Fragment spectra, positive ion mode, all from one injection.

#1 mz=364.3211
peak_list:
  58.0731: 13
  69.0683: 14
  71.0841: 14
  81.0691: 10  # C6H9+
  83.0850: 11  # C6H11+
  94.0652: 13  # C6H8N+
  95.0866: 14
  120.0878: 12
  122.0954: 13  # C8H12N+
  136.1109: 13
  140.0700: 63  # C7H10NO2+
  185.0435: 14
  311.1988: 25
  318.3166: 30  # C22H40N+
  326.2240: 10
  346.3099: 100  # C23H40NO+
  347.3108: 42
  364.3222: 95  # C23H42NO2+ (precursor)
ID: Ion formula C23H42NO2+; adduct and structure open. RT = 561 s

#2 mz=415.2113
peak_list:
  55.0543: 9  # C4H7+
  57.0706: 43  # C4H9+
  65.0385: 19  # C5H5+
  69.0705: 5  # C5H9+
  71.0855: 8  # C5H11+
  79.0536: 22  # C6H7+
  81.0700: 9  # C6H9+
  85.0264: 5
  91.0539: 39  # C7H7+
  93.0335: 9  # C6H5O+
  95.0865: 5
  103.0543: 6  # C8H7+
  115.0551: 5  # C9H7+
  119.0851: 100  # C9H11+
  121.0274: 11  # C7H5O2+
  149.0217: 31
  155.0872: 6
  157.0752: 5
ID: Ion formula C24H31O6+; adduct and structure open. RT = 561 s

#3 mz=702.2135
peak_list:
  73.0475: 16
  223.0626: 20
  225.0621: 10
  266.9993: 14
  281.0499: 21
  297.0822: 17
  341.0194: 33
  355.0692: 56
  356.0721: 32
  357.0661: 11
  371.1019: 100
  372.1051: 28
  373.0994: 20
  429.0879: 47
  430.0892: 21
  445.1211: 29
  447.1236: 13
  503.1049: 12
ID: Not annotated. RT = 566 s

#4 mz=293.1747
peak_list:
  55.0534: 15  # C4H7+
  57.0696: 19  # C4H9+
  65.0389: 100  # C5H5+
  71.0847: 7  # C5H11+
  79.0542: 7  # C6H7+
  93.0329: 24  # C6H5O+
  118.0635: 9
  121.0281: 54  # C7H5O2+
  143.0860: 13  # C11H11+
  149.0231: 92  # C8H5O3+
  165.0703: 8
  214.1074: 7
  236.1168: 8
  236.1773: 6
  237.1115: 10  # C13H17O4+
  238.1057: 7
  238.1330: 9
  252.1472: 6
ID: Likely formula C17H24O4 ([M+H]+, ion C17H25O4+). Likely class: Benzene and substituted derivatives. RT = 570 s.
Structure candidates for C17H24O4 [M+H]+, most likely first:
- monoisononyl phthalate, CC(C)CCCCCCOC(=O)c1ccccc1C(=O)O (12%)
- 2-nonoxycarbonylbenzoic acid, CCCCCCCCCOC(=O)c1ccccc1C(=O)O (8%)
- none of these (80%)

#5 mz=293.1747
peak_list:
  65.0388: 13  # C5H5+
  66.0425: 13
  79.0547: 2
  82.0724: 2
  93.0340: 27  # C6H5O+
  121.0277: 28  # C7H5O2+
  122.0309: 11
  129.0687: 2
  147.0872: 5
  149.0232: 100  # C8H5O3+
  150.0248: 5
  178.0672: 2
  184.0364: 4
  225.1152: 2
  251.1232: 3
  267.1309: 5
ID: Likely formula C17H24O4 ([M+H]+, ion C17H25O4+). Likely class: Benzene and substituted derivatives. RT = 577 s.
Structure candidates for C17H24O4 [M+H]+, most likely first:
- monoisononyl phthalate, CC(C)CCCCCCOC(=O)c1ccccc1C(=O)O (12%)
- 2-nonoxycarbonylbenzoic acid, CCCCCCCCCOC(=O)c1ccccc1C(=O)O (8%)
- none of these (80%)

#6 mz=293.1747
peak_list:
  54.0333: 3
  55.0546: 5  # C4H7+
  57.0331: 9  # C3H5O+
  57.0710: 22
  65.0390: 100  # C5H5+
  66.0425: 6
  71.0858: 20  # C5H11+
  93.0337: 24  # C6H5O+
  94.0361: 20
  95.0848: 5  # C7H11+
  121.0277: 79  # C7H5O2+
  124.0854: 13
  141.0689: 8  # C11H9+
  149.0227: 89  # C8H5O3+
  150.0282: 5
  184.1027: 7
  196.0955: 9
  251.0856: 4
ID: Likely formula C17H24O4 ([M+H]+, ion C17H25O4+). Likely class: Benzene and substituted derivatives. RT = 580 s.
Structure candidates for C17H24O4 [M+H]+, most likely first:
- monoisononyl phthalate, CC(C)CCCCCCOC(=O)c1ccccc1C(=O)O (12%)
- 2-nonoxycarbonylbenzoic acid, CCCCCCCCCOC(=O)c1ccccc1C(=O)O (8%)
- none of these (80%)

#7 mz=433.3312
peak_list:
  55.0165: 5
  55.0543: 13  # C4H7+
  57.0698: 100  # C4H9+
  65.0379: 42  # C5H5+
  69.0700: 17  # C5H9+
  71.0853: 36  # C5H11+
  83.0871: 11
  93.0333: 52  # C6H5O+
  103.0574: 2
  107.0847: 12  # C8H11+
  121.0292: 17  # C7H5O2+
  133.1033: 8
  149.0238: 32  # C8H5O3+
  150.0226: 3
  151.0746: 13  # C9H11O2+
  183.0918: 2
  203.0859: 9
  328.9602: 2
ID: Ion formula C27H45O4+; adduct and structure open. Likely class: Benzene and substituted derivatives. RT = 581 s

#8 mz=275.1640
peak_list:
  57.0697: 38  # C4H9+
  71.0860: 20  # C5H11+
  85.1011: 31  # C6H13+
  93.0328: 14  # C6H5O+
  130.0790: 2
  133.0631: 5
  149.0223: 100  # C8H5O3+
  150.0263: 13
  151.0323: 2
  160.1082: 8
  181.0852: 6  # C10H13O3+
  218.0892: 2
ID: Ion formula C17H23O3+; adduct and structure open. Likely class: Benzene and substituted derivatives. RT = 586 s

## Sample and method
Organism: Tunicata
MS platform: 6545 Q-TOF LC/MS
Study design: Tunicates (mainly Didemnum and Lissoclinum) were collected in 2018 and extracted for LC-MS/MS natural product profiling. The runs are specimen extracts, fractions and blanks.
Preparation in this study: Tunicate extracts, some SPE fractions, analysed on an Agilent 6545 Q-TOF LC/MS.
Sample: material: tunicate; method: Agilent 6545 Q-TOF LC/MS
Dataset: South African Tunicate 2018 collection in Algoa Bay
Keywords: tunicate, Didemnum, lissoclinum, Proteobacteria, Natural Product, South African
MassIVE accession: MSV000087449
